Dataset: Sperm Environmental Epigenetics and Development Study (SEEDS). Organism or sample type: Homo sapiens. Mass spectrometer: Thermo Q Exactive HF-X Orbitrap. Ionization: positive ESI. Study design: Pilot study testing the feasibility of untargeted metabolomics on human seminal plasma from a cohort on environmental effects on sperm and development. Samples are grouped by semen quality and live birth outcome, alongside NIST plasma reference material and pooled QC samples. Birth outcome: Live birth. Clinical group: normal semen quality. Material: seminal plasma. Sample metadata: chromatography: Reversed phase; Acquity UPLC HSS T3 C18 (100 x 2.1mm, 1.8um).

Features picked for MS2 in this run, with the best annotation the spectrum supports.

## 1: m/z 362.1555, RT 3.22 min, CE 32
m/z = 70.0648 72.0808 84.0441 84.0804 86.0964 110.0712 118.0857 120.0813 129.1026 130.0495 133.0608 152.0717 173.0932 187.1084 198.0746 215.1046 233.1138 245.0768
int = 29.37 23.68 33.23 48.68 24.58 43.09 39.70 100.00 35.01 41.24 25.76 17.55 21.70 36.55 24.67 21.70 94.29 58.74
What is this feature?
C14H24N3O8+; most likely C14H23N3O8 as [M+H]+. No structure assigned. Likely class: Carboxylic acids and derivatives. (p = 0.94).
Structure candidates for C14H23N3O8 [M+H]+, most likely first: CC(C)C(NC(=O)C(CC(=O)O)NC(=O)CCC(N)C(=O)O)C(=O)O (in silico): 0.11 | other: 0.89
Assigned peaks: 70.0648: C4H8N+ | 72.0808: C4H10N+ | 84.0441: C4H6NO+ | 84.0804: C5H10N+ | 86.0964: C5H12N+ | 110.0712: C5H8N3+ | 118.0857: C5H12NO2+ | 120.0813: C8H10N+ | 129.1026: C6H13N2O+ | 130.0495: C5H8NO3+ | 133.0608: C4H9N2O3+ | 173.0932: C7H13N2O3+ | 187.1084: C8H15N2O3+ | 215.1046: C12H13N3O+• | 233.1138: C9H17N2O5+ | 245.0768: C9H13N2O6+

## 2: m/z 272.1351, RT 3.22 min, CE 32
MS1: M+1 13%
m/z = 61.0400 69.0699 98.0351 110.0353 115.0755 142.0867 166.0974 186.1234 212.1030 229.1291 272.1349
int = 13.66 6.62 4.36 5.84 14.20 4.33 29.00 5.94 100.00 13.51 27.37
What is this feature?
Ion formula probably C10H18N5O4+. (p = 0.71).
Assigned peaks: 69.0699: C5H9+ | 98.0351: C3H4N3O+ | 110.0353: C4H4N3O+ | 115.0755: C6H11O2+ | 142.0867: C7H12NO2+ | 166.0974: C8H12N3O+ | 186.1234: C8H16N3O2+ | 212.1030: C9H14N3O3+ | 229.1291: C9H17N4O3+ | 272.1349: C10H18N5O4+ precursor

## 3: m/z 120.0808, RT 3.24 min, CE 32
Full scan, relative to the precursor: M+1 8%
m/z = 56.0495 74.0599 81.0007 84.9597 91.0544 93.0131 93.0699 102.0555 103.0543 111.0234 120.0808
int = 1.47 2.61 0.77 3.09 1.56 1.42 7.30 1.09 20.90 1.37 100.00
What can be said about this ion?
Ion formula C8H10N+; adduct and structure open. May be an in-source fragment. (p = 1.00).
Assigned peaks: 56.0495: C3H6N+ | 91.0544: C7H7+ | 93.0699: C7H9+ | 103.0543: C8H7+ | 120.0808: C8H10N+ precursor

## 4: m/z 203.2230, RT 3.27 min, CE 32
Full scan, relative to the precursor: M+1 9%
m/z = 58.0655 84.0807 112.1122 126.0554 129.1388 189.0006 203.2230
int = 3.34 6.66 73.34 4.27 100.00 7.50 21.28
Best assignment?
[M+H]+, C10H26N4, NCCCNCCCCNCCCN, Spermine [level 2].
Assigned peaks: 58.0655: C3H8N+ | 84.0807: C5H10N+ | 129.1388: C7H17N2+ (piece *CCCCNCCCN) | 203.2230: C10H27N4+ precursor

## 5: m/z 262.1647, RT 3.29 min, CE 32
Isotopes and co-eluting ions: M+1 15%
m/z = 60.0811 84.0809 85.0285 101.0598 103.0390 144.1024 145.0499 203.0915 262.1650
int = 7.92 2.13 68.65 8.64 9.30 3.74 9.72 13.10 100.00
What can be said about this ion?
Lipid: CAR 5:0;O (C12H23NO5, [M+H]+).
Assigned peaks: 60.0811: C3H10N+ | 85.0285: C4H5O2+ | 101.0598: C5H9O2+ | 103.0390: C4H7O3+ | 144.1024: C7H14NO2+ | 145.0499: C6H9O4+ | 203.0915: C9H15O5+ | 262.1650: C12H24NO5+ precursor

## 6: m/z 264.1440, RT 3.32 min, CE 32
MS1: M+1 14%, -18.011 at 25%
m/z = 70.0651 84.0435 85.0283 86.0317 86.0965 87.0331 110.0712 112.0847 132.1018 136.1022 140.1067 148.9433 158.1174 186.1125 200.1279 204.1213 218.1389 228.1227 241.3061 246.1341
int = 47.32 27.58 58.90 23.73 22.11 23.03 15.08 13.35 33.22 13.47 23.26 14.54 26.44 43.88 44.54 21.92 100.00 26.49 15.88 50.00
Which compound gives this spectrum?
Ion formula probably C11H22NO6+. Likely class: Carboxylic acids and derivatives. (p = 0.80).
Assigned peaks: 70.0651: C4H8N+ | 84.0435: C4H6NO+ | 85.0283: C4H5O2+ | 86.0965: C5H12N+ | 132.1018: C6H14NO2+ | 140.1067: C8H14NO+ | 158.1174: C8H16NO2+ | 186.1125: C9H16NO3+ | 200.1279: C10H18NO3+ | 218.1389: C10H20NO4+ | 228.1227: C11H18NO4+ | 246.1341: C11H20NO5+

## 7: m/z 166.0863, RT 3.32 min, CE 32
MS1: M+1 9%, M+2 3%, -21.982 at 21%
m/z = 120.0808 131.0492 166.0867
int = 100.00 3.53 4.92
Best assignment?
Level 2: Phenylalanine | C9H11NO2 | [M+H]+ | NC(Cc1ccccc1)C(=O)O. Compound class: Organic acids and derivatives > Carboxylic acids and derivatives.
Assigned peaks: 120.0808: C8H10N+ | 131.0492: C9H7O+ | 166.0867: C9H12NO2+ precursor

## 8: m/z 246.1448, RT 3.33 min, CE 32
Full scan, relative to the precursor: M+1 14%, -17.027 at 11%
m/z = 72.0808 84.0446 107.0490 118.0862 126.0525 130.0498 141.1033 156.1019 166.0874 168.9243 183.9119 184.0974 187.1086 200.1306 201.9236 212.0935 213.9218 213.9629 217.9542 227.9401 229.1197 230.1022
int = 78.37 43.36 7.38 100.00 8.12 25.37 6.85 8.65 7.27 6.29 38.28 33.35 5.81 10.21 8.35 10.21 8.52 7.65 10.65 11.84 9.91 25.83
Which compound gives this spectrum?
Ion formula C10H20N3O4+; adduct and structure open. Likely class: Carboxylic acids and derivatives. (p = 0.99).
Assigned peaks: 72.0808: C4H10N+ | 84.0446: C4H6NO+ | 107.0490: C7H7O+ | 118.0862: C5H12NO2+ | 130.0498: C5H8NO3+ | 141.1033: C7H13N2O+ | 156.1019: C8H14NO2+ | 184.0974: C9H14NO3+ | 187.1086: C8H15N2O3+

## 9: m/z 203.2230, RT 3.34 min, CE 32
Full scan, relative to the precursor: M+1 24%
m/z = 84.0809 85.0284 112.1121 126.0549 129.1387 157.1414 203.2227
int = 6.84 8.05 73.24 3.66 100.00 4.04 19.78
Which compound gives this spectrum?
[M+H]+, C10H26N4, NCCCNCCCCNCCCN, Spermine [level 2].
Assigned peaks: 84.0809: C5H10N+ | 129.1387: C7H17N2+ (piece *CCCCNCCCN) | 203.2227: C10H27N4+ precursor

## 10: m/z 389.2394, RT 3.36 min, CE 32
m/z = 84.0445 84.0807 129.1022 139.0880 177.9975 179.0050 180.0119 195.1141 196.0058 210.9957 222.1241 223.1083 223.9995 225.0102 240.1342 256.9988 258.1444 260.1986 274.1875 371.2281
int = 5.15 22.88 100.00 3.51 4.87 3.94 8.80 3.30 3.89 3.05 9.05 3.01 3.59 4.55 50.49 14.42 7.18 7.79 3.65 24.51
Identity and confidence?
C17H33N4O6+; most likely C17H32N4O6 as [M+H]+. No structure assigned. (p = 1.00).
Assigned peaks: 84.0445: C4H6NO+ | 84.0807: C5H10N+ | 129.1022: C6H13N2O+ | 240.1342: C11H18N3O3+ | 258.1444: C11H20N3O4+ | 371.2281: C17H31N4O5+

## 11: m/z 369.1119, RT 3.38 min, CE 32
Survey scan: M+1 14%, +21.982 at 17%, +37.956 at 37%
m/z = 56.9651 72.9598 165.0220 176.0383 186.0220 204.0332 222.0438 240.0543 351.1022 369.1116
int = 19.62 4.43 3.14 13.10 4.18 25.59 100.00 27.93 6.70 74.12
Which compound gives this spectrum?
Unknown.

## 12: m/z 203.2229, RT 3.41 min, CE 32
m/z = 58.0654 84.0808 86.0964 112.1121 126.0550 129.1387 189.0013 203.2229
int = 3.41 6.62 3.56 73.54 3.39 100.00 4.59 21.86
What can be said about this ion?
Spermine, C10H26N4, [M+H]+, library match (level 2). SMILES NCCCNCCCCNCCCN.
Assigned peaks: 58.0654: C3H8N+ | 84.0808: C5H10N+ | 129.1387: C7H17N2+ (piece *CCCCNCCCN) | 203.2229: C10H27N4+ precursor

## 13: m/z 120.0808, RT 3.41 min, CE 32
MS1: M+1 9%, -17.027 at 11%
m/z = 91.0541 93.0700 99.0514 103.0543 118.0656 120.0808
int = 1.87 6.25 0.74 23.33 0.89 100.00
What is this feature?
Ion formula C8H10N+; adduct and structure open. May be an in-source fragment. (p = 1.00).
Assigned peaks: 91.0541: C7H7+ | 93.0700: C7H9+ | 103.0543: C8H7+ | 120.0808: C8H10N+ precursor

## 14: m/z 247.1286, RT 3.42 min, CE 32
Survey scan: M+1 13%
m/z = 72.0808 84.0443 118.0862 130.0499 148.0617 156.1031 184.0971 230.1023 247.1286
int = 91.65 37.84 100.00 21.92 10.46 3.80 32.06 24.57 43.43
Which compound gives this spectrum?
Ion formula C10H19N2O5+; adduct and structure open. Likely class: Carboxylic acids and derivatives. (p = 1.00).
Assigned peaks: 72.0808: C4H10N+ | 84.0443: C4H6NO+ | 118.0862: C5H12NO2+ | 130.0499: C5H8NO3+ | 184.0971: C9H14NO3+ | 230.1023: C10H16NO5+ | 247.1286: C10H19N2O5+ precursor

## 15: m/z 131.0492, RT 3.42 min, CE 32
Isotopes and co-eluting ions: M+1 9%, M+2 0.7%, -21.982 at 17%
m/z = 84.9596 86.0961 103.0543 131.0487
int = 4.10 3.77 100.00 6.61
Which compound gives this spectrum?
Ion formula C9H7O+; adduct and structure open. (p = 1.00).
Structure candidates for C9H8O2 [M+H-H2O]+, most likely first: Cinnamic acid, O=C(O)C=Cc1ccccc1: 0.30 | other: 0.70
Assigned peaks: 103.0543: C8H7+ | 131.0487: C9H7O+ precursor

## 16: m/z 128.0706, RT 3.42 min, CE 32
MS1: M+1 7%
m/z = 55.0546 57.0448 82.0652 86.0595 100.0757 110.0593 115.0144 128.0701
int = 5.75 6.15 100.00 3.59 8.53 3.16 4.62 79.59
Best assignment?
Ion formula C6H10NO2+; adduct and structure open. Likely class: Carboxylic acids and derivatives. (p = 0.99).
Structure candidates, most likely first: 2,3,4,5-tetrahydropyridine-2-carboxylic acid, O=C(O)C1CCCC=N1 as [M+H]+: 0.12 | O=C(O)C1CCC(O)CN1 as [M+H-H2O]+: 0.06 | Allysine, NC(CCCC=O)C(=O)O as [M+H-H2O]+: 0.04 | other: 0.78
Assigned peaks: 55.0546: C4H7+ | 82.0652: C5H8N+ | 100.0757: C5H10NO+ | 128.0701: C6H10NO2+ precursor

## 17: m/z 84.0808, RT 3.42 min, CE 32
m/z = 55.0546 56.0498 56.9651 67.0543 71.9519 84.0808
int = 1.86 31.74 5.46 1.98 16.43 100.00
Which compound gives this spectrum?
Ion formula C5H10N+; adduct and structure open. May be an in-source fragment. (p = 1.00).
Assigned peaks: 55.0546: C4H7+ | 56.0498: C3H6N+ | 67.0543: C5H7+ | 84.0808: C5H10N+ precursor

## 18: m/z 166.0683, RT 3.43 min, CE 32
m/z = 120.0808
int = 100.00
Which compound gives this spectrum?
Ion formula C9H12NS+; adduct and structure open. (p = 0.99).
Assigned peaks: 120.0808: C8H10N+

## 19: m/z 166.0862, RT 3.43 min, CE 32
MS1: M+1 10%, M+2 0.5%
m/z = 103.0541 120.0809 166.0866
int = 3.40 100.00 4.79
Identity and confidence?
Level 2: Phenylalanine | C9H11NO2 | [M+H]+ | c1ccc(CC(N)C(=O)O)cc1. Compound class: Organic acids and derivatives > Carboxylic acids and derivatives.
Assigned peaks: 103.0541: C8H7+ | 120.0809: C8H10N+ | 166.0866: C9H12NO2+ precursor

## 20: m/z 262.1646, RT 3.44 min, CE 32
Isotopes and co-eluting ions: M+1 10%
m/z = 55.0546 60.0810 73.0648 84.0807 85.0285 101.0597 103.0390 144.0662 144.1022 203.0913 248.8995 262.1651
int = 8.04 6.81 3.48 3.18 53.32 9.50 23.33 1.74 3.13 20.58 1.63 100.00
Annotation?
Lipid: CAR 5:0;O (C12H23NO5, [M+H]+). The places of the oxygens and of any double bond are not determined.
Assigned peaks: 55.0546: C4H7+ | 60.0810: C3H10N+ | 73.0648: C4H9O+ | 84.0807: C5H10N+ | 85.0285: C4H5O2+ | 101.0597: C5H9O2+ | 103.0390: C4H7O3+ | 144.1022: C7H14NO2+ | 203.0913: C9H15O5+ | 262.1651: C12H24NO5+ precursor

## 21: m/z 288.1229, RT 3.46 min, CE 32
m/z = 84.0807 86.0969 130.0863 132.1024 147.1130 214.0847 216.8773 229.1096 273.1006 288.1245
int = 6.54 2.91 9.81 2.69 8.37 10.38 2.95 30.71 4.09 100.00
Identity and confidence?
Ion formula C16H18NO4+; adduct and structure open. (p = 1.00).
Assigned peaks: 84.0807: C5H10N+ | 86.0969: C5H12N+ | 130.0863: C6H12NO2+ | 229.1096: C14H15NO2+• | 273.1006: C15H15NO4+• | 288.1245: C16H18NO4+ precursor

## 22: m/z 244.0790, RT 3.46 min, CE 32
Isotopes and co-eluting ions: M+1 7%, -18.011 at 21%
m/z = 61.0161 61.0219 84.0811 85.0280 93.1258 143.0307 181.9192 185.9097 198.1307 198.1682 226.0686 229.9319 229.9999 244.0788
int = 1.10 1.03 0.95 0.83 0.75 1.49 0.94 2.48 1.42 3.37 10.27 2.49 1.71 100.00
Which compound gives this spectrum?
C8H15NNaO6+; most likely C8H15NO6 as [M+Na]+. No structure assigned. Likely class: Organooxygen compounds. (p = 0.96).
Structure candidates for C8H15NO6 [M+Na]+, most likely first: N-Acetyl-D-Mannosamine, CC(=O)NC(C=O)C(O)C(O)C(O)CO: 0.30 | N-acetylglucosamine, CC(=O)NC1C(O)OC(CO)C(O)C1O: 0.08 | other: 0.62
Assigned peaks: 84.0811: C5H10N+ | 85.0280: C4H5O2+ | 143.0307: C4H8NaO4+ | 226.0686: C8H13NNaO5+ | 244.0788: C8H15NNaO6+ precursor

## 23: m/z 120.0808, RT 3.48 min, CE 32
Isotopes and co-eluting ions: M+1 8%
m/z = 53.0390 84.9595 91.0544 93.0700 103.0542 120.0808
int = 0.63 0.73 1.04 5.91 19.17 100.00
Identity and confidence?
Ion formula C8H10N+; adduct and structure open. May be an in-source fragment. (p = 1.00).
Assigned peaks: 91.0544: C7H7+ | 93.0700: C7H9+ | 103.0542: C8H7+ | 120.0808: C8H10N+ precursor

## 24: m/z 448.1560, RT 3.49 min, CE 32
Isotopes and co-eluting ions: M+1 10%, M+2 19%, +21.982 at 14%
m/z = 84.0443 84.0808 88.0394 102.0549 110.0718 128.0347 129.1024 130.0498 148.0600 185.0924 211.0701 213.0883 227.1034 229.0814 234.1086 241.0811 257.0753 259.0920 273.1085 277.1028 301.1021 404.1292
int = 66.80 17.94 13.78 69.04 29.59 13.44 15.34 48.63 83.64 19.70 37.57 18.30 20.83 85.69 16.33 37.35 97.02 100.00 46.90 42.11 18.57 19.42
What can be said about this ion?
C17H26N3O11+; most likely C17H25N3O11 as [M+H]+. No structure assigned. (p = 0.97).
Assigned peaks: 84.0443: C4H6NO+ | 84.0808: C5H10N+ | 88.0394: C3H6NO2+ | 102.0549: C4H8NO2+ | 110.0718: C5H8N3+ | 128.0347: C5H6NO3+ | 129.1024: C6H13N2O+ | 130.0498: C5H8NO3+ | 148.0600: C5H10NO4+ | 185.0924: C8H13N2O3+ | 227.1034: C10H15N2O4+ | 229.0814: C9H13N2O5+ | 234.1086: C8H16N3O5+ | 241.0811: C10H13N2O5+ | 259.0920: C10H15N2O6+ | 273.1085: C11H17N2O6+ | 277.1028: C10H17N2O7+ | 301.1021: C12H17N2O7+ | 404.1292: C15H22N3O10+

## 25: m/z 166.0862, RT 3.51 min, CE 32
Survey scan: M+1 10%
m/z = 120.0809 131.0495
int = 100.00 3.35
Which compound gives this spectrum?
Ion formula C9H12NO2+; adduct and structure open. Likely class: Carboxylic acids and derivatives. May be an in-source fragment. (p = 1.00).
Assigned peaks: 120.0809: C8H10N+
